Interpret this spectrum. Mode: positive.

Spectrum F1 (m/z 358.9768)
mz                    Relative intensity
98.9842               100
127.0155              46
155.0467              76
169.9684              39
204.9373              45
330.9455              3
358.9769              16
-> [M+H]+ of C12H14Cl3O4P: Chlorfenvinphos, CCOP(=O)(OCC)OC(=CCl)c1ccc(Cl)cc1Cl, or an isomer much like it.
